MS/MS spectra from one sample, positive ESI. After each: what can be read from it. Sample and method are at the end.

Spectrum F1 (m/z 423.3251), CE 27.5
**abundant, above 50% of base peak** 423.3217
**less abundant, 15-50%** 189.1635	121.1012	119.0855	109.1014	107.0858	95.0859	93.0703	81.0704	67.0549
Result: Unassigned.

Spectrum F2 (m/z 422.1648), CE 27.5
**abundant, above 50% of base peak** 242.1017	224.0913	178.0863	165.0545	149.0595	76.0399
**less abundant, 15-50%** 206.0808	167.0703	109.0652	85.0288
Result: Ion formula probably C17H28NO11+.
Peaks:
- 242.1017: C11H16NO5+
- 224.0913: C11H14NO4+
- 206.0808: C11H12NO3+
- 178.0863: C10H12NO2+
- 167.0703: C9H11O3+
- 165.0545: C9H9O3+
- 149.0595: C9H9O2+
- 109.0652: C7H9O+
- 85.0288: C4H5O2+
- 76.0399: C2H6NO2+

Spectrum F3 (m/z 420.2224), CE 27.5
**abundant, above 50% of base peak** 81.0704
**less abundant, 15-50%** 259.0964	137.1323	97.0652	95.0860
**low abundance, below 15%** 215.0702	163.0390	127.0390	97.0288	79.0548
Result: C19H34NO9+; most likely C19H30O9 as [M+NH4]+. No structure assigned.
Structure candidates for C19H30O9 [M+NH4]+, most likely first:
- 0.19 CC(C)=CCCC(C)=CCOC1OC(COC(=O)CC(=O)O)C(O)C(O)C1O
- 0.16 C=CC(C)(CCC=C(C)C)OC1OC(COC(=O)CC(=O)O)C(O)C(O)C1O
- 0.65 other
Peaks:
- 215.0702: C13H11O3+
- 163.0390: C9H7O3+
- 137.1323: C10H17+
- 127.0390: C6H7O3+
- 97.0652: C6H9O+
- 97.0288: C5H5O2+
- 95.0860: C7H11+
- 81.0704: C6H9+
- 79.0548: C6H7+

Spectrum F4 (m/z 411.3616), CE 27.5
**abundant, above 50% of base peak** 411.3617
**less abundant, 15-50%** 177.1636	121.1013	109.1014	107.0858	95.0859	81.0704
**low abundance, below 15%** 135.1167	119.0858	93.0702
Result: Ion formula C29H47O+; adduct and structure open.
Peaks:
- 411.3617: C29H47O+ precursor
- 177.1636: C13H21+
- 135.1167: C10H15+
- 121.1013: C9H13+
- 119.0858: C9H11+
- 109.1014: C8H13+
- 107.0858: C8H11+
- 95.0859: C7H11+
- 93.0702: C7H9+
- 81.0704: C6H9+

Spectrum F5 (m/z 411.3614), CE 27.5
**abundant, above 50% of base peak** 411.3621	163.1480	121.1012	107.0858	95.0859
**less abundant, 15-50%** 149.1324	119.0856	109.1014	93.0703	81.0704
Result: Level 3: related to the [M+H-H2O]+ ion of Katonic acid methyl ester, COC(=O)C1(C)CCC2(C)CCC3(C)C(=CCC4C5(C)CCC(O)C(C)(C)C5CCC43C)C2C1, with -C2H2O (-42.0106 Da). Ion formula C29H47O+.
Peaks:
- 411.3621: C29H47O+ precursor
- 163.1480: C12H19+
- 149.1324: C11H17+
- 121.1012: C9H13+
- 119.0856: C9H11+
- 109.1014: C8H13+
- 107.0858: C8H11+
- 95.0859: C7H11+
- 93.0703: C7H9+
- 81.0704: C6H9+

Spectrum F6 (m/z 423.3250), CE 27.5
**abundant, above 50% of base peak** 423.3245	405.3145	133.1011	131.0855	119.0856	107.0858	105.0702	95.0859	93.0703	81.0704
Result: Level 3: related to the [M+H-H2O]+ ion of 9-acetyl-17-hydroxy-10,14-dimethyl-20-oxahexacyclo[11.9.0.0<2,10>.0<4,9>.0<14, 19>.0<19,21>]docosane, CC(=O)C12CCCCC1CC1C3CC4OC45CC(O)CCC5(C)C3CCC12C, with +C4H6 (+54.0470 Da). That gives C29H43O2+. Treat the relationship as a lead only.
Peaks:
- 423.3245: C29H43O2+ precursor
- 405.3145: C29H41O+ (H2O lost)
- 133.1011: C10H13+
- 131.0855: C10H11+
- 119.0856: C9H11+
- 107.0858: C8H11+
- 105.0702: C8H9+
- 95.0859: C7H11+
- 93.0703: C7H9+
- 81.0704: C6H9+

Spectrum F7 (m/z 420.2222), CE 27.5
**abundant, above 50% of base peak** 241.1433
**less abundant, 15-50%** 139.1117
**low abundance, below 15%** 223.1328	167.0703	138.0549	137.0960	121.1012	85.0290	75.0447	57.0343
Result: C19H34NO9+; most likely C19H30O9 as [M+NH4]+. No structure assigned.
Peaks:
- 241.1433: C13H21O4+
- 223.1328: C13H19O3+
- 167.0703: C9H11O3+
- 139.1117: C9H15O+
- 137.0960: C9H13O+
- 121.1012: C9H13+
- 85.0290: C4H5O2+
- 75.0447: C3H7O2+
- 57.0343: C3H5O+

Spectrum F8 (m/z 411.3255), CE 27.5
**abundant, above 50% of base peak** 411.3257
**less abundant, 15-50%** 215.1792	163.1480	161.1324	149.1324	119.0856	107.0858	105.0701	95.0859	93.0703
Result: Ion formula C28H43O2+; adduct and structure open.
Structure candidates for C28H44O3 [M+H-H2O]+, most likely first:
- 0.22 Ergosterol peroxide, CC(C)C(C)C=CC(C)C1CCC2C1(C)CCC1C23C=CC2(CC(O)CCC12C)OO3
- 0.78 other
Peaks:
- 411.3257: C28H43O2+ precursor
- 215.1792: C16H23+
- 163.1480: C12H19+
- 161.1324: C12H17+
- 149.1324: C11H17+
- 119.0856: C9H11+
- 107.0858: C8H11+
- 105.0701: C8H9+
- 95.0859: C7H11+
- 93.0703: C7H9+

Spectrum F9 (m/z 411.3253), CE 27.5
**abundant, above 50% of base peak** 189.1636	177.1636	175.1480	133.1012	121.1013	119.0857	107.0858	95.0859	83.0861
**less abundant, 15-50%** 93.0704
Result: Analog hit: Ursolic acid | CC1CCC2(C(=O)O)CCC3(C)C(=CCC4C5(C)CCC(O)C(C)(C)C5CCC43C)C2C1C | [M+H-H2O]+ | delta -28.0313 | -C2H4. That gives C28H43O2+. Treat the relationship as a lead only.
Peaks:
- 189.1636: C14H21+
- 177.1636: C13H21+
- 175.1480: C13H19+
- 133.1012: C10H13+
- 121.1013: C9H13+
- 119.0857: C9H11+
- 107.0858: C8H11+
- 95.0859: C7H11+
- 93.0704: C7H9+
- 83.0861: C6H11+

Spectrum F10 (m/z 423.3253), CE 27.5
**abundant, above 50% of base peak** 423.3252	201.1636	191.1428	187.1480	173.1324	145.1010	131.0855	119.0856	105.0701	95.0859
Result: Ion formula C29H43O2+; adduct and structure open.
Peaks:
- 423.3252: C29H43O2+ precursor
- 201.1636: C15H21+
- 191.1428: C13H19O+
- 187.1480: C14H19+
- 173.1324: C13H17+
- 145.1010: C11H13+
- 131.0855: C10H11+
- 119.0856: C9H11+
- 105.0701: C8H9+
- 95.0859: C7H11+

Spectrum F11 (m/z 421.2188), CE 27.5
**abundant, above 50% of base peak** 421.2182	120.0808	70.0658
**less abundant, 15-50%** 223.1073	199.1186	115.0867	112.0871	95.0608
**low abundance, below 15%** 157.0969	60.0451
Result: C19H29N6O5+; most likely C19H28N6O5 as [M+H]+. No structure assigned.
Structure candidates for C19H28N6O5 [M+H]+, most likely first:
- 0.16 CC(=O)NC(CCCN=C(N)N)C(=O)NC(Cc1ccccc1)C(=O)NCC(=O)O (in silico)
- 0.84 other
Peaks:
- 421.2182: C19H29N6O5+ precursor
- 223.1073: C11H15N2O3+
- 199.1186: C8H15N4O2+
- 157.0969: C7H13N2O2+
- 120.0808: C8H10N+
- 115.0867: C5H11N2O+
- 112.0871: C5H10N3+
- 95.0608: C5H7N2+
- 70.0658: C4H8N+
- 60.0451: C2H6NO+

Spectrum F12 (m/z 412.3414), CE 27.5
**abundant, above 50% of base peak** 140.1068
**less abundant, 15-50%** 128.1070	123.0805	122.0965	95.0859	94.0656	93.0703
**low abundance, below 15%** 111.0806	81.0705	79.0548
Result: Ion formula C24H46NO4+; adduct and structure open.
Peaks:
- 140.1068: C8H14NO+
- 128.1070: C7H14NO+
- 123.0805: C8H11O+
- 122.0965: C8H12N+
- 111.0806: C7H11O+
- 95.0859: C7H11+
- 94.0656: C6H8N+
- 93.0703: C7H9+
- 81.0705: C6H9+
- 79.0548: C6H7+

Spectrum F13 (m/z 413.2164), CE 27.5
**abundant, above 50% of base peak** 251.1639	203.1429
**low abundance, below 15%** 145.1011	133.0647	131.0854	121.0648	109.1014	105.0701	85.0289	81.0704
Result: C21H33O8+; most likely C21H32O8 as [M+H]+. No structure assigned.
Peaks:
- 251.1639: C15H23O3+
- 203.1429: C14H19O+
- 145.1011: C11H13+
- 133.0647: C9H9O+
- 131.0854: C10H11+
- 121.0648: C8H9O+
- 109.1014: C8H13+
- 105.0701: C8H9+
- 85.0289: C4H5O2+
- 81.0704: C6H9+

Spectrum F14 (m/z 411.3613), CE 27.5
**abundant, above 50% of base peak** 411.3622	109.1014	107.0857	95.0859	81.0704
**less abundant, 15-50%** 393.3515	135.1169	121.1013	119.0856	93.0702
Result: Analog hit: Katonic acid methyl ester | COC(=O)C1(C)CCC2(C)CCC3(C)C(=CCC4C5(C)CCC(O)C(C)(C)C5CCC43C)C2C1 | [M+H-H2O]+ | delta -42.0106 | -C2H2O. Ion formula C29H47O+.
Peaks:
- 411.3622: C29H47O+ precursor
- 393.3515: C29H45+ (H2O lost)
- 135.1169: C10H15+
- 121.1013: C9H13+
- 119.0856: C9H11+
- 109.1014: C8H13+
- 107.0857: C8H11+
- 95.0859: C7H11+
- 93.0702: C7H9+
- 81.0704: C6H9+

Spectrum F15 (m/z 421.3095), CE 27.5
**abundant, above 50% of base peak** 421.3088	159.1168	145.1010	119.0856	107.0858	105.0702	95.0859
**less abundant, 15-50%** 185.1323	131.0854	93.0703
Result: Ion formula C29H41O2+; adduct and structure open.
Peaks:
- 421.3088: C29H41O2+ precursor
- 185.1323: C14H17+
- 159.1168: C12H15+
- 145.1010: C11H13+
- 131.0854: C10H11+
- 119.0856: C9H11+
- 107.0858: C8H11+
- 105.0702: C8H9+
- 95.0859: C7H11+
- 93.0703: C7H9+

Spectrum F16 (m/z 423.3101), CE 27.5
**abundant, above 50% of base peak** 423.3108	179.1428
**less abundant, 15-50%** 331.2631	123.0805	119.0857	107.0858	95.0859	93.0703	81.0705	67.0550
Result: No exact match. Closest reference: MG 18:3 ([M+H]+ 353.2686), shifted by +70.0419 (+C4H6O). Formula C25H42O5, [M+H]+. The link is tentative.
Peaks:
- 423.3108: C25H43O5+ precursor
- 331.2631: C22H35O2+ (C3H8O3 lost)
- 179.1428: C12H19O+
- 119.0857: C9H11+
- 107.0858: C8H11+
- 95.0859: C7H11+
- 93.0703: C7H9+
- 81.0705: C6H9+
- 67.0550: C5H7+

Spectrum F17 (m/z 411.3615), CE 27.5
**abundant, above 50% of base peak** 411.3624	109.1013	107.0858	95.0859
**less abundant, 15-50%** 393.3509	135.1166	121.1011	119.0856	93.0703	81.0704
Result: Ion formula C29H47O+; adduct and structure open. Class: Prenol lipids.
Peaks:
- 411.3624: C29H47O+ precursor
- 393.3509: C29H45+ (H2O lost)
- 135.1166: C10H15+
- 121.1011: C9H13+
- 119.0856: C9H11+
- 109.1013: C8H13+
- 107.0858: C8H11+
- 95.0859: C7H11+
- 93.0703: C7H9+
- 81.0704: C6H9+

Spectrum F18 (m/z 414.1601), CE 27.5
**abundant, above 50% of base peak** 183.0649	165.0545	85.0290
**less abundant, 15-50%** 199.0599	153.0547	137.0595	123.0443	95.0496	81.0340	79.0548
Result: C15H28NO12+; most likely C15H24O12 as [M+NH4]+. No structure assigned. Class: Prenol lipids.
Peaks:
- 199.0599: C9H11O5+
- 183.0649: C9H11O4+
- 165.0545: C9H9O3+
- 153.0547: C8H9O3+
- 137.0595: C8H9O2+
- 123.0443: C7H7O2+
- 95.0496: C6H7O+
- 85.0290: C4H5O2+
- 81.0340: C5H5O+
- 79.0548: C6H7+

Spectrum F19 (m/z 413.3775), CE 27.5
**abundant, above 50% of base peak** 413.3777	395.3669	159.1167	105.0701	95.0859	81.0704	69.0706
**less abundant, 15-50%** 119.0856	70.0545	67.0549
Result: Ion formula C29H49O+; adduct and structure open. Class: Steroids and steroid derivatives.
Peaks:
- 413.3777: C29H49O+ precursor
- 395.3669: C29H47+ (H2O lost)
- 159.1167: C12H15+
- 119.0856: C9H11+
- 105.0701: C8H9+
- 95.0859: C7H11+
- 81.0704: C6H9+
- 69.0706: C5H9+
- 67.0549: C5H7+

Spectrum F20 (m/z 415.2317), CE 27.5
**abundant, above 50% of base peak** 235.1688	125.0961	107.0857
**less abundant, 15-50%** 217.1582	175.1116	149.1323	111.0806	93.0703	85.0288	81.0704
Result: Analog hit: icariside B5 | CC1=CC(=O)CC(C)(C)C1(O)CCC(C)OC1OC(CO)C(O)C(O)C1O | [M+H]+ | delta +26.0157 | +C2H2. Ion C21H35O8+, neutral C21H34O8. Treat the relationship as a lead only.
Peaks:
- 235.1688: C15H23O2+
- 217.1582: C15H21O+
- 175.1116: C12H15O+
- 149.1323: C11H17+
- 125.0961: C8H13O+
- 111.0806: C7H11O+
- 107.0857: C8H11+
- 93.0703: C7H9+
- 85.0288: C4H5O2+
- 81.0704: C6H9+

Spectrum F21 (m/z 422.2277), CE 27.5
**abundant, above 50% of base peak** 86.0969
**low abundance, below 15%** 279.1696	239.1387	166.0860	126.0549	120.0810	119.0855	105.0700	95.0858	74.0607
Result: C21H32N3O6+; most likely C21H31N3O6 as [M+H]+. No structure assigned.
Structure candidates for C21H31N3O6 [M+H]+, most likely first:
- 0.21 CC(=O)NC(C(=O)NC(CC(C)C)C(=O)NC(Cc1ccccc1)C(=O)O)C(C)O (in silico)
- 0.79 other
Peaks:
- 279.1696: C15H23N2O3+
- 239.1387: C12H19N2O3+
- 166.0860: C9H12NO2+
- 126.0549: C6H8NO2+
- 120.0810: C8H10N+
- 119.0855: C9H11+
- 86.0969: C5H12N+
- 74.0607: C3H8NO+

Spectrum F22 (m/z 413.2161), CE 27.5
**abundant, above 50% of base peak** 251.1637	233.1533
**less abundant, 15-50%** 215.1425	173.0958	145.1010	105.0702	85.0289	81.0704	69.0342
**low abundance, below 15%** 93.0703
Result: Ion formula C21H33O8+; adduct and structure open.
Peaks:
- 251.1637: C15H23O3+
- 233.1533: C15H21O2+
- 215.1425: C15H19O+
- 173.0958: C12H13O+
- 145.1010: C11H13+
- 105.0702: C8H9+
- 93.0703: C7H9+
- 85.0289: C4H5O2+
- 81.0704: C6H9+
- 69.0342: C4H5O+

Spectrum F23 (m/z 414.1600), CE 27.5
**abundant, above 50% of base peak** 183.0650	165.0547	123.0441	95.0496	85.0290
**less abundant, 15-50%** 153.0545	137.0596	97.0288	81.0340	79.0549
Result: C15H28NO12+; most likely C15H24O12 as [M+NH4]+. No structure assigned. Class: Prenol lipids.
Peaks:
- 183.0650: C9H11O4+
- 165.0547: C9H9O3+
- 153.0545: C8H9O3+
- 137.0596: C8H9O2+
- 123.0441: C7H7O2+
- 97.0288: C5H5O2+
- 95.0496: C6H7O+
- 85.0290: C4H5O2+
- 81.0340: C5H5O+
- 79.0549: C6H7+

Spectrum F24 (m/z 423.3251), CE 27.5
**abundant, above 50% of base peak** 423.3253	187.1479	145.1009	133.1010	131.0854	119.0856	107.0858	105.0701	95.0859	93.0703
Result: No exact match. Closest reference: enoxolone, CC1(C(=O)O)CCC2(C)CCC3(C)C(=CC(=O)C4C5(C)CCC(O)C(C)(C)C5CCC43C)C2C1 ([M+H-H2O]+ 453.3363), shifted by -30.0106 (-CH2O). That gives C29H43O2+. The formula is firmer than the structure.
Peaks:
- 423.3253: C29H43O2+ precursor
- 187.1479: C14H19+
- 145.1009: C11H13+
- 133.1010: C10H13+
- 131.0854: C10H11+
- 119.0856: C9H11+
- 107.0858: C8H11+
- 105.0701: C8H9+
- 95.0859: C7H11+
- 93.0703: C7H9+

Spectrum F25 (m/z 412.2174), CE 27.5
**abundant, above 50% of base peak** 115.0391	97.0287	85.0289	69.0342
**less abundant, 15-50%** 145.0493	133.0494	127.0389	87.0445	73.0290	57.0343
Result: Ion formula C17H34NO10+; adduct and structure open.
Peaks:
- 145.0493: C6H9O4+
- 133.0494: C5H9O4+
- 127.0389: C6H7O3+
- 115.0391: C5H7O3+
- 97.0287: C5H5O2+
- 87.0445: C4H7O2+
- 85.0289: C4H5O2+
- 73.0290: C3H5O2+
- 69.0342: C4H5O+
- 57.0343: C3H5O+

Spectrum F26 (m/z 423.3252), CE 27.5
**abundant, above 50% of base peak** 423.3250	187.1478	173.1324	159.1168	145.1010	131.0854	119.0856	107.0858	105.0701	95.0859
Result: Ion formula C29H43O2+; adduct and structure open.
Peaks:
- 423.3250: C29H43O2+ precursor
- 187.1478: C14H19+
- 173.1324: C13H17+
- 159.1168: C12H15+
- 145.1010: C11H13+
- 131.0854: C10H11+
- 119.0856: C9H11+
- 107.0858: C8H11+
- 105.0701: C8H9+
- 95.0859: C7H11+

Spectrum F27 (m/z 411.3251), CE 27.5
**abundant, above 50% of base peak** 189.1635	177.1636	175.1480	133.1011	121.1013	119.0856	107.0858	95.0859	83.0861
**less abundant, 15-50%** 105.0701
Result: Level 3: related to the [M+H-H2O]+ ion of Ursolic acid, CC1CCC2(C(=O)O)CCC3(C)C(=CCC4C5(C)CCC(O)C(C)(C)C5CCC43C)C2C1C, with -C2H4 (-28.0313 Da). That gives C28H43O2+.
Peaks:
- 189.1635: C14H21+
- 177.1636: C13H21+
- 175.1480: C13H19+
- 133.1011: C10H13+
- 121.1013: C9H13+
- 119.0856: C9H11+
- 107.0858: C8H11+
- 105.0701: C8H9+
- 95.0859: C7H11+
- 83.0861: C6H11+

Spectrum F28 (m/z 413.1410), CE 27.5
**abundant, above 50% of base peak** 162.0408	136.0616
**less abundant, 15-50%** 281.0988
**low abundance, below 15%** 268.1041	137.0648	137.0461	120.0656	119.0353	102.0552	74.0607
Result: C15H20N6O8, seen as [M+H]+. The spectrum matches N6-Threonylcarbamoyladenosine, CC(O)C(NC(=O)Nc1ncnc2c1ncn2C1OC(CO)C(O)C1O)C(=O)O (MSI level 2).
Peaks:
- 162.0408: C6H4N5O+
- 136.0616: C5H6N5+ protonated adenine
- 120.0656: C4H10NO3+
- 119.0353: C5H3N4+
- 102.0552: C4H8NO2+
- 74.0607: C3H8NO+

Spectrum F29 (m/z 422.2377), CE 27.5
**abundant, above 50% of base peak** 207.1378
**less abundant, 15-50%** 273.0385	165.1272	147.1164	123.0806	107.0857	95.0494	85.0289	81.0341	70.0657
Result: Ion formula C19H36NO9+; adduct and structure open.
Peaks:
- 207.1378: C13H19O2+
- 165.1272: C11H17O+
- 147.1164: C11H15+
- 123.0806: C8H11O+
- 107.0857: C8H11+
- 95.0494: C6H7O+
- 85.0289: C4H5O2+
- 81.0341: C5H5O+

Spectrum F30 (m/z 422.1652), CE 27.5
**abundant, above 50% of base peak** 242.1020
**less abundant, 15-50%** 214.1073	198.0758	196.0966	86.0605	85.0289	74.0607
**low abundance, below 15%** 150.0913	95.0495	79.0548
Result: Ion formula C17H28NO11+; adduct and structure open.
Peaks:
- 242.1020: C11H16NO5+
- 214.1073: C10H16NO4+
- 198.0758: C9H12NO4+
- 196.0966: C10H14NO3+
- 150.0913: C9H12NO+
- 95.0495: C6H7O+
- 86.0605: C4H8NO+
- 85.0289: C4H5O2+
- 79.0548: C6H7+
- 74.0607: C3H8NO+

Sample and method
Study organism: Catalpa ovata
Mass spectrometer: Q Exactive
Study: Reference metabolome of Catalpa ovata, several tissues, redundant spectra removed
